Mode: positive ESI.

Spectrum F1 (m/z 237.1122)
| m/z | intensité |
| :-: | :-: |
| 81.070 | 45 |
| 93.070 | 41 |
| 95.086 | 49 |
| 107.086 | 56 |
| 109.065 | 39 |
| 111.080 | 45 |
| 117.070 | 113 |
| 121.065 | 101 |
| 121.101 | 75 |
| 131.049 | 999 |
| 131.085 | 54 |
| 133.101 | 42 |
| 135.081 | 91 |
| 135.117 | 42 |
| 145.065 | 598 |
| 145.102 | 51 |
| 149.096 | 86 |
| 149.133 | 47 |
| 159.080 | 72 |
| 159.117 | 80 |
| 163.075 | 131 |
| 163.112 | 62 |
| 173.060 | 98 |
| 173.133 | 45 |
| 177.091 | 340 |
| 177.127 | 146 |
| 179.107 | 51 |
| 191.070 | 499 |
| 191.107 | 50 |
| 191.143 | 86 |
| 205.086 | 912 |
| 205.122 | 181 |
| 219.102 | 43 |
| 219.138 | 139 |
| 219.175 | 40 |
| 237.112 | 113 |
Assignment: The ion is C13H17O4+. Retention 17.1 min.
Peak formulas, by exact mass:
81.070: C6H9+
93.070: C7H9+
95.086: C7H11+
107.086: C8H11+
111.080: C7H11O+
117.070: C9H9+
121.065: C8H9O+
121.101: C9H13+
131.049: C9H7O+
131.085: C10H11+
133.101: C10H13+
135.081: C9H11O+
135.117: C10H15+
145.065: C10H9O+
145.102: C11H13+
149.096: C10H13O+
149.133: C11H17+
159.080: C11H11O+
159.117: C12H15+
163.075: C10H11O2+
163.112: C11H15O+
173.060: C11H9O2+
177.091: C11H13O2+
179.107: C11H15O2+
191.070: C11H11O3+
191.107: C12H15O2+
205.086: C12H13O3+
219.102: C13H15O3+
237.112: precursor

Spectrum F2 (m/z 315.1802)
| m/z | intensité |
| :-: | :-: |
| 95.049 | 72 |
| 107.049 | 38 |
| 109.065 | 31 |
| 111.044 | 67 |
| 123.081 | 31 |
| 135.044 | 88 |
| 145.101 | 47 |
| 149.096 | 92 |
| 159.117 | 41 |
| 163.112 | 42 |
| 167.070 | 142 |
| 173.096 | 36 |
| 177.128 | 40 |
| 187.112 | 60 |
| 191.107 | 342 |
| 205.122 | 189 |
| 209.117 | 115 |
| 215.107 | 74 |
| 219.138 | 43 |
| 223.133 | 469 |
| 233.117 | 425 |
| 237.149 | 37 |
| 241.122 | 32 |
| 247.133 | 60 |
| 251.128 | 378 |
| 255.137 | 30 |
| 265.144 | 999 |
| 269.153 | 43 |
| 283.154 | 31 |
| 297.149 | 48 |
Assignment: The ion is C16H27O6+. Retention 17.1 min.
Peak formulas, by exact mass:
95.049: C6H7O+
111.044: C6H7O2+
135.044: C8H7O2+
145.101: C11H13+
149.096: C10H13O+
159.117: C12H15+
163.112: C11H15O+
167.070: C9H11O3+
187.112: C13H15O+
205.122: C13H17O2+
209.117: C12H17O3+
215.107: C14H15O2+
219.138: C14H19O2+
223.133: C13H19O3+
233.117: C14H17O3+
247.133: C15H19O3+
251.128: C14H19O4+
265.144: C15H21O4+

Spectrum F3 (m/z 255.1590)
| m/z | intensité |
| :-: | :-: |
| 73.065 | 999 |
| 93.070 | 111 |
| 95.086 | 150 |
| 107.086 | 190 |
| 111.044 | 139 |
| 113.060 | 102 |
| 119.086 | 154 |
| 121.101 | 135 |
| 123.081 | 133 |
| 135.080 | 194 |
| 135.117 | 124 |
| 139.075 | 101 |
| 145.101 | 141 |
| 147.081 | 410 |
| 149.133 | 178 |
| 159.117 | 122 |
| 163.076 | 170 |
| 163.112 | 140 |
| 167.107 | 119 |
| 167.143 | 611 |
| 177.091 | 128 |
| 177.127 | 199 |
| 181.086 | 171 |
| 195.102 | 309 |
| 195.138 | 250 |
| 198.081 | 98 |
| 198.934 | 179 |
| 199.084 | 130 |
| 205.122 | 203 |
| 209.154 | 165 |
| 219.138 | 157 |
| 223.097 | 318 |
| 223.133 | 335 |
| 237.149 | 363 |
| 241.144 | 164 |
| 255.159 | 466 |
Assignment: The ion is C14H23O4+. Retention 17.1 min.
Peak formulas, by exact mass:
73.065: C4H9O+
93.070: C7H9+
95.086: C7H11+
107.086: C8H11+
111.044: C6H7O2+
113.060: C6H9O2+
119.086: C9H11+
121.101: C9H13+
123.081: C8H11O+
135.080: C9H11O+
135.117: C10H15+
139.075: C8H11O2+
145.101: C11H13+
149.133: C11H17+
159.117: C12H15+
163.112: C11H15O+
167.107: C10H15O2+
167.143: C11H19O+
177.091: C11H13O2+
177.127: C12H17O+
181.086: C10H13O3+
195.102: C11H15O3+
195.138: C12H19O2+
205.122: C13H17O2+
209.154: C13H21O2+
219.138: C14H19O2+
223.133: C13H19O3+
237.149: C14H21O3+
241.144: C13H21O4+
255.159: precursor

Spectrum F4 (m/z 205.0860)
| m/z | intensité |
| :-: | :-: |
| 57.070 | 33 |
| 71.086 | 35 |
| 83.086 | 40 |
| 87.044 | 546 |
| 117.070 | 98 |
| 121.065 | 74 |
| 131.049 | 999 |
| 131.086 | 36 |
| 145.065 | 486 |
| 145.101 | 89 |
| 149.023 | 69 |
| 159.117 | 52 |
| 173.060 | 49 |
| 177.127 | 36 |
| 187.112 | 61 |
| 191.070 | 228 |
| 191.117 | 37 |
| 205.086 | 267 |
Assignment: The ion is C12H13O3+. Retention 17.1 min.
Peak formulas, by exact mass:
87.044: C4H7O2+
117.070: C9H9+
121.065: C8H9O+
131.049: C9H7O+
145.065: C10H9O+
149.023: C8H5O3+
173.060: C11H9O2+
191.070: C11H11O3+
205.086: precursor

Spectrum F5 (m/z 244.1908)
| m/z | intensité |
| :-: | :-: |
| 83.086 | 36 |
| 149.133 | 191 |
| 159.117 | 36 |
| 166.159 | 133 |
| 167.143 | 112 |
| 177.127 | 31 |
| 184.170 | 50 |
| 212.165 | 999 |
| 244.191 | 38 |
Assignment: C13H26NO3+; most likely C13H25NO3 as [M+H]+. No structure assigned. Class: Fatty Acyls. Retention 16.8 min.
Peak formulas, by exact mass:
149.133: C11H17+
166.159: C11H20N+
167.143: C11H19O+
184.170: C11H22NO+
212.165: C12H22NO2+
244.191: precursor

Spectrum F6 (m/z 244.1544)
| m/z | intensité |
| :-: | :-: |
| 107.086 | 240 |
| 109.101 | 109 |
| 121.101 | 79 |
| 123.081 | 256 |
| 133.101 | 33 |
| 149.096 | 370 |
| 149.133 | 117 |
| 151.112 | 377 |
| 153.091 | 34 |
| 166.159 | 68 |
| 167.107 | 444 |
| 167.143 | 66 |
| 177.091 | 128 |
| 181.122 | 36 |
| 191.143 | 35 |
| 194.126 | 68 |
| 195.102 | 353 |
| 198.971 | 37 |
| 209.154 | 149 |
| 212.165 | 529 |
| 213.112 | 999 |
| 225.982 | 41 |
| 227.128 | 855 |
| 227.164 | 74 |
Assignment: The ion is C12H22NO4+. Retention 17.0 min.
Peak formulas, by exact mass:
107.086: C8H11+
109.101: C8H13+
121.101: C9H13+
123.081: C8H11O+
149.096: C10H13O+
149.133: C11H17+
151.112: C10H15O+
166.159: C11H20N+
167.107: C10H15O2+
167.143: C11H19O+
177.091: C11H13O2+
195.102: C11H15O3+
213.112: C11H17O4+
227.128: C12H19O4+

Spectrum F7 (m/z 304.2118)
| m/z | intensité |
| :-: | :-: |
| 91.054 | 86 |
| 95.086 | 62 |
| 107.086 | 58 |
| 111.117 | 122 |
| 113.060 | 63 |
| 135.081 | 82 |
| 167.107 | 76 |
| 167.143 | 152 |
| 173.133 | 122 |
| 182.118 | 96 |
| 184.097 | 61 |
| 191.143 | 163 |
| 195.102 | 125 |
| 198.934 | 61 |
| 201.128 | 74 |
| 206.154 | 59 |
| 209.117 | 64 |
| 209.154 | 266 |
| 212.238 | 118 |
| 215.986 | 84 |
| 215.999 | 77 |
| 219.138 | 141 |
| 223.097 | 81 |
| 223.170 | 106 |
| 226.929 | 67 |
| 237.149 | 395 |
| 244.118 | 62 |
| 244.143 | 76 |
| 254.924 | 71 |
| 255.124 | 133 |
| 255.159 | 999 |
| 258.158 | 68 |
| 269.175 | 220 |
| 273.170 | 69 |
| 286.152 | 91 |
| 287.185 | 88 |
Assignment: C15H30NO5+; most likely C15H26O5 as [M+NH4]+. No structure assigned. Retention 17.1 min.
Peak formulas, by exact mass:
91.054: C7H7+
95.086: C7H11+
107.086: C8H11+
111.117: C8H15+
113.060: C6H9O2+
135.081: C9H11O+
167.107: C10H15O2+
167.143: C11H19O+
173.133: C13H17+
191.143: C13H19O+
201.128: C14H17O+
206.154: C13H20NO+
209.117: C12H17O3+
209.154: C13H21O2+
219.138: C14H19O2+
223.170: C14H23O2+
237.149: C14H21O3+
255.159: C14H23O4+
269.175: C15H25O4+
273.170: C14H25O5+
287.185: C15H27O5+

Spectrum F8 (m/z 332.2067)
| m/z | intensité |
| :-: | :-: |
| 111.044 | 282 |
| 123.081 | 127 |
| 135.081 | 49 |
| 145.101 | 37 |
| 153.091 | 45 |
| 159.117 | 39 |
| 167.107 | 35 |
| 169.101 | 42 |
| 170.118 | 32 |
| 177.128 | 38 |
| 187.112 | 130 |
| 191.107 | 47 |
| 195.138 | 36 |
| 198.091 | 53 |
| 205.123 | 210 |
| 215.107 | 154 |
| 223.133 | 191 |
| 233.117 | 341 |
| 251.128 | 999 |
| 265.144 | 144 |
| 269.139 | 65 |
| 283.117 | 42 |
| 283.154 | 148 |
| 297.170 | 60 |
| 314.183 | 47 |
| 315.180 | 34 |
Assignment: The ion is C16H30NO6+. Retention 16.9 min.
Peak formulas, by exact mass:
111.044: C6H7O2+
123.081: C8H11O+
135.081: C9H11O+
153.091: C9H13O2+
169.101: C13H13+
187.112: C13H15O+
205.123: C13H17O2+
215.107: C14H15O2+
223.133: C13H19O3+
233.117: C14H17O3+
251.128: C14H19O4+
265.144: C15H21O4+
269.139: C14H21O5+
283.154: C15H23O5+
297.170: C16H25O5+

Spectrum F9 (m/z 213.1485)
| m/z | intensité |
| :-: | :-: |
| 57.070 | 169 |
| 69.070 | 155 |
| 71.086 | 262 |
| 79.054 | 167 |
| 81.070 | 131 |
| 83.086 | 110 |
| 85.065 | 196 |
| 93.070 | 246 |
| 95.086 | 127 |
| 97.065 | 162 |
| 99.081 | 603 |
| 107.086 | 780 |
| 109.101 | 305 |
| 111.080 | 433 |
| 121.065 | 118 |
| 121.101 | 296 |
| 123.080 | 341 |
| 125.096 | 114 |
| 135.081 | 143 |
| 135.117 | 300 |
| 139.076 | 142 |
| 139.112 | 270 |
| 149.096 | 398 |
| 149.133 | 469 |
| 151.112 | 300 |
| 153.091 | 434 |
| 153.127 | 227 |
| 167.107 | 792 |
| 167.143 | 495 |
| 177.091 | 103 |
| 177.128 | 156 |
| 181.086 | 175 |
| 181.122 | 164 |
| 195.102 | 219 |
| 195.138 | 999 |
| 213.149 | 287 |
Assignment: The ion is C12H21O3+. Possibly formed in the source. Retention 17.0 min.
Peak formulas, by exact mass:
57.070: C4H9+
69.070: C5H9+
71.086: C5H11+
79.054: C6H7+
81.070: C6H9+
83.086: C6H11+
85.065: C5H9O+
93.070: C7H9+
95.086: C7H11+
97.065: C6H9O+
99.081: C6H11O+
107.086: C8H11+
109.101: C8H13+
111.080: C7H11O+
121.101: C9H13+
123.080: C8H11O+
125.096: C8H13O+
135.081: C9H11O+
135.117: C10H15+
139.076: C8H11O2+
139.112: C9H15O+
149.096: C10H13O+
149.133: C11H17+
151.112: C10H15O+
153.091: C9H13O2+
153.127: C10H17O+
167.107: C10H15O2+
167.143: C11H19O+
177.128: C12H17O+
181.122: C11H17O2+
195.138: C12H19O2+
213.149: precursor

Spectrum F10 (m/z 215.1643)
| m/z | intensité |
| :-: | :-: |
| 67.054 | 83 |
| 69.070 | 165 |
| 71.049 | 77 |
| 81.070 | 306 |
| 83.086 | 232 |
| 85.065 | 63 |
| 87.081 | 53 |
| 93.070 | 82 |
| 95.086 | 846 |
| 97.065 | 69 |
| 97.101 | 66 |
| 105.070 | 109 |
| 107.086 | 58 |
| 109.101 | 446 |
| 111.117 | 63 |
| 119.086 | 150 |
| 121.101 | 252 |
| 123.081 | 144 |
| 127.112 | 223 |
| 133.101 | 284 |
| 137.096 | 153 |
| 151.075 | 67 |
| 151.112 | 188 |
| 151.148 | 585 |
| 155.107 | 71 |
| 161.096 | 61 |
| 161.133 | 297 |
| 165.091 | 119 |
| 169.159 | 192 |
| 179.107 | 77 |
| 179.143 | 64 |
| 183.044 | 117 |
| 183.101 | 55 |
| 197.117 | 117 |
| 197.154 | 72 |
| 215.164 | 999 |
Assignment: The ion is C12H23O3+. Retention 16.8 min.
Peak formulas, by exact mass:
67.054: C5H7+
69.070: C5H9+
71.049: C4H7O+
81.070: C6H9+
83.086: C6H11+
85.065: C5H9O+
87.081: C5H11O+
93.070: C7H9+
95.086: C7H11+
97.065: C6H9O+
97.101: C7H13+
105.070: C8H9+
107.086: C8H11+
109.101: C8H13+
111.117: C8H15+
119.086: C9H11+
121.101: C9H13+
127.112: C8H15O+
133.101: C10H13+
137.096: C9H13O+
151.112: C10H15O+
151.148: C11H19+
155.107: C9H15O2+
161.133: C12H17+
169.159: C11H21O+
179.143: C12H19O+
197.154: C12H21O2+
215.164: precursor

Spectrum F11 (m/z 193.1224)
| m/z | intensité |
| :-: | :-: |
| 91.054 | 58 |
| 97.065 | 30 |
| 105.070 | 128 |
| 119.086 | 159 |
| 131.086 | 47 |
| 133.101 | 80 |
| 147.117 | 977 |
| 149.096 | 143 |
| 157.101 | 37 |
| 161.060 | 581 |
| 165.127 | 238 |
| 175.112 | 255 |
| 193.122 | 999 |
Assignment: The ion is C12H17O2+. Retention 17.1 min.
Peak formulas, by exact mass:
91.054: C7H7+
105.070: C8H9+
119.086: C9H11+
131.086: C10H11+
133.101: C10H13+
147.117: C11H15+
149.096: C10H13O+
165.127: C11H17O+
175.112: C12H15O+
193.122: precursor

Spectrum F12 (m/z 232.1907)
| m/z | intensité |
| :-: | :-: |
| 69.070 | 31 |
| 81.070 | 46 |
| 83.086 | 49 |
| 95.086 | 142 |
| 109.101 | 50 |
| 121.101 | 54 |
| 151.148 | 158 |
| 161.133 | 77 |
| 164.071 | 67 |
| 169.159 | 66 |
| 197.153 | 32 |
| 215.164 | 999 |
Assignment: The ion is C12H26NO3+. Retention 16.8 min.
Peak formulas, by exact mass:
81.070: C6H9+
83.086: C6H11+
95.086: C7H11+
109.101: C8H13+
121.101: C9H13+
151.148: C11H19+
161.133: C12H17+
169.159: C11H21O+
215.164: C12H23O3+

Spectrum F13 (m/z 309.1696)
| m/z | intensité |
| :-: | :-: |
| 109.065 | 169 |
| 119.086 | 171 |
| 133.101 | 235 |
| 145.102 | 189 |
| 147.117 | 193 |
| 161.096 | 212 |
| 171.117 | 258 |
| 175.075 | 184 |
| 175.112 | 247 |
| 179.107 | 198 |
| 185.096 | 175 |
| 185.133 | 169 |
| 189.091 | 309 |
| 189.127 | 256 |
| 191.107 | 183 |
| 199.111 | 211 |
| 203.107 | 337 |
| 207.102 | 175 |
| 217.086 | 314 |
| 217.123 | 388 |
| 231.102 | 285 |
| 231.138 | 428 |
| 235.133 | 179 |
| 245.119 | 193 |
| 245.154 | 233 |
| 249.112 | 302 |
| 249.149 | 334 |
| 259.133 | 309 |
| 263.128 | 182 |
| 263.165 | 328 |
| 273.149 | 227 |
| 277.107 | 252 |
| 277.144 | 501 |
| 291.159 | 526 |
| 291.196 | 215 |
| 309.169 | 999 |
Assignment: The ion is C17H25O5+. Retention 16.9 min.
Peak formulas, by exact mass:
109.065: C7H9O+
119.086: C9H11+
133.101: C10H13+
145.102: C11H13+
147.117: C11H15+
161.096: C11H13O+
171.117: C13H15+
175.075: C11H11O2+
175.112: C12H15O+
179.107: C11H15O2+
185.133: C14H17+
189.091: C12H13O2+
189.127: C13H17O+
191.107: C12H15O2+
199.111: C14H15O+
203.107: C13H15O2+
207.102: C12H15O3+
217.123: C14H17O2+
231.102: C14H15O3+
231.138: C15H19O2+
235.133: C14H19O3+
245.154: C16H21O2+
249.112: C14H17O4+
249.149: C15H21O3+
259.133: C16H19O3+
263.128: C15H19O4+
263.165: C16H23O3+
273.149: C17H21O3+
277.144: C16H21O4+
291.159: C17H23O4+
309.169: precursor

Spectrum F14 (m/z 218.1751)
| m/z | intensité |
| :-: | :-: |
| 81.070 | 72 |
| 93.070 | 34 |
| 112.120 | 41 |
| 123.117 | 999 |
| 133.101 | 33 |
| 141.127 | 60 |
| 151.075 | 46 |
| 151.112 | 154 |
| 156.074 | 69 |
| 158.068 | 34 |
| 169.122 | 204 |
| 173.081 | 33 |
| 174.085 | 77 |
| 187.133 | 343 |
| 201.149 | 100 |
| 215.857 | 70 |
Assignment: C11H24NO3+; most likely C11H20O3 as [M+NH4]+. No structure assigned. Retention 17.0 min.
Peak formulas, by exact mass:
81.070: C6H9+
123.117: C9H15+
141.127: C9H17O+
151.112: C10H15O+
169.122: C10H17O2+
187.133: C10H19O3+
201.149: C11H21O3+

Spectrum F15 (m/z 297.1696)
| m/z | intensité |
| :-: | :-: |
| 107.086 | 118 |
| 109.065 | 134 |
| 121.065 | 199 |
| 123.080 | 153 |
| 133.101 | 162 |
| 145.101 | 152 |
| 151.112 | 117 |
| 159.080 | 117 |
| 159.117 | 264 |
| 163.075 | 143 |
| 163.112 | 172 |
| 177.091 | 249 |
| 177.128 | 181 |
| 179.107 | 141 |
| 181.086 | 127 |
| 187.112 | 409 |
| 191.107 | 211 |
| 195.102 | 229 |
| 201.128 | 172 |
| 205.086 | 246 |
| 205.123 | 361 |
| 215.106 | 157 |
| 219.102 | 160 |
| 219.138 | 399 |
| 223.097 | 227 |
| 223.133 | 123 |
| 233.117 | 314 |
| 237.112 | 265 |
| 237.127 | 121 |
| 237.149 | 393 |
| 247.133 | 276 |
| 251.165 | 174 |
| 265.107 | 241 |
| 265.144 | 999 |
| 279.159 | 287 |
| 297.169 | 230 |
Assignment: C16H25O5+; most likely C16H24O5 as [M+H]+. No structure assigned. Retention 17.1 min.
Peak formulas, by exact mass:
107.086: C8H11+
109.065: C7H9O+
121.065: C8H9O+
123.080: C8H11O+
133.101: C10H13+
145.101: C11H13+
151.112: C10H15O+
159.080: C11H11O+
159.117: C12H15+
163.075: C10H11O2+
163.112: C11H15O+
177.091: C11H13O2+
177.128: C12H17O+
179.107: C11H15O2+
181.086: C10H13O3+
187.112: C13H15O+
191.107: C12H15O2+
195.102: C11H15O3+
201.128: C14H17O+
205.123: C13H17O2+
215.106: C14H15O2+
219.102: C13H15O3+
219.138: C14H19O2+
223.097: C12H15O4+
223.133: C13H19O3+
233.117: C14H17O3+
237.112: C13H17O4+
237.149: C14H21O3+
247.133: C15H19O3+
251.165: C15H23O3+
265.144: C15H21O4+
279.159: C16H23O4+
297.169: precursor

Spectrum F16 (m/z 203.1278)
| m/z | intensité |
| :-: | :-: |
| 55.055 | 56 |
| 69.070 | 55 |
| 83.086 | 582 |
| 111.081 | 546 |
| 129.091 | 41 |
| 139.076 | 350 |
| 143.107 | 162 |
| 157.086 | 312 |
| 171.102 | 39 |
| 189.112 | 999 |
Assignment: C10H19O4+; most likely C10H18O4 as [M+H]+. No structure assigned. Class: Fatty Acyls. Retention 16.9 min.
Peak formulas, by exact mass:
55.055: C4H7+
69.070: C5H9+
83.086: C6H11+
111.081: C7H11O+
129.091: C7H13O2+
139.076: C8H11O2+
143.107: C8H15O2+
157.086: C8H13O3+
189.112: C9H17O4+
Candidates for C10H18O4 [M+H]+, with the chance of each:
8-ethoxy-8-oxooctanoic acid, CCOC(=O)CCCCCCC(=O)O 0.18
Dimethyl suberate, COC(=O)CCCCCCC(=O)OC 0.13
Sebacic acid, O=C(O)CCCCCCCCC(=O)O 0.09
COC(=O)CCCCCCCC(=O)O 0.08
none of these 0.52

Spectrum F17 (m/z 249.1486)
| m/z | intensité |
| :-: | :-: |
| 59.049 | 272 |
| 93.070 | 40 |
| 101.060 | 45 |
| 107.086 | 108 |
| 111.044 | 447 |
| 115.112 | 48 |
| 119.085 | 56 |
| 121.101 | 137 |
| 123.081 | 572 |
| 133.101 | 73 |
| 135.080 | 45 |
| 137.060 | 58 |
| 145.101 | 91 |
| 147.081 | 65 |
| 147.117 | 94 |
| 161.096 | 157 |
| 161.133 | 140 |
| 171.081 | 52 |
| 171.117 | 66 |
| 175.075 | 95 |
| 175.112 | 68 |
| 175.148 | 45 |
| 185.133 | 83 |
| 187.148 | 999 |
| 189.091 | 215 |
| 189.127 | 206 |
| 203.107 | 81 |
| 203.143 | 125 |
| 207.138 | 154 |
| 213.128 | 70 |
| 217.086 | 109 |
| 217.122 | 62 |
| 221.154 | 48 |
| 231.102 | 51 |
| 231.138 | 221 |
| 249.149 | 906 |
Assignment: The ion is C15H21O3+. Retention 17.1 min.
Peak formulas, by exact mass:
59.049: C3H7O+
101.060: C5H9O2+
107.086: C8H11+
111.044: C6H7O2+
115.112: C7H15O+
119.085: C9H11+
121.101: C9H13+
123.081: C8H11O+
133.101: C10H13+
135.080: C9H11O+
137.060: C8H9O2+
145.101: C11H13+
147.081: C10H11O+
147.117: C11H15+
161.096: C11H13O+
161.133: C12H17+
171.081: C12H11O+
171.117: C13H15+
175.075: C11H11O2+
175.112: C12H15O+
175.148: C13H19+
185.133: C14H17+
187.148: C14H19+
189.091: C12H13O2+
189.127: C13H17O+
203.107: C13H15O2+
203.143: C14H19O+
207.138: C13H19O2+
213.128: C15H17O+
217.122: C14H17O2+
221.154: C14H21O2+
231.138: C15H19O2+
249.149: precursor

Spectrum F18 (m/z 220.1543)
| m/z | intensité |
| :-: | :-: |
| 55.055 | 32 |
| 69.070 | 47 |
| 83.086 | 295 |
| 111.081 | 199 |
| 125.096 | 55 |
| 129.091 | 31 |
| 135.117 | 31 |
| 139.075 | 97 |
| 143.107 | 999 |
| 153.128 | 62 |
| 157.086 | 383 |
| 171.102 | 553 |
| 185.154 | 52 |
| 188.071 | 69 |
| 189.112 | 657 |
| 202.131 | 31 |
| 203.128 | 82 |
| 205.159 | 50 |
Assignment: C10H22NO4+; most likely C10H18O4 as [M+NH4]+. No structure assigned. Class: Fatty Acyls. Retention 16.8 min.
Peak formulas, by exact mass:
69.070: C5H9+
83.086: C6H11+
111.081: C7H11O+
125.096: C8H13O+
139.075: C8H11O2+
143.107: C8H15O2+
157.086: C8H13O3+
171.102: C9H15O3+
189.112: C9H17O4+
203.128: C10H19O4+
Candidates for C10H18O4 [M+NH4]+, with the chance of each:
Dimethyl suberate, COC(=O)CCCCCCC(=O)OC 0.43
COC(=O)CCCCCCCC(=O)O 0.04
Sebacic acid, O=C(O)CCCCCCCCC(=O)O 0.03
none of these 0.50

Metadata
Listed for the study as a whole: Synechococcus, environmental samples
MS platform: Q Exactive HF
Preparation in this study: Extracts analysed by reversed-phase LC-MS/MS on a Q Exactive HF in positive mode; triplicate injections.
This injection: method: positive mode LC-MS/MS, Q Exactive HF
Study: DOM Interlab-LCMS 2021 - Lab24
MassIVE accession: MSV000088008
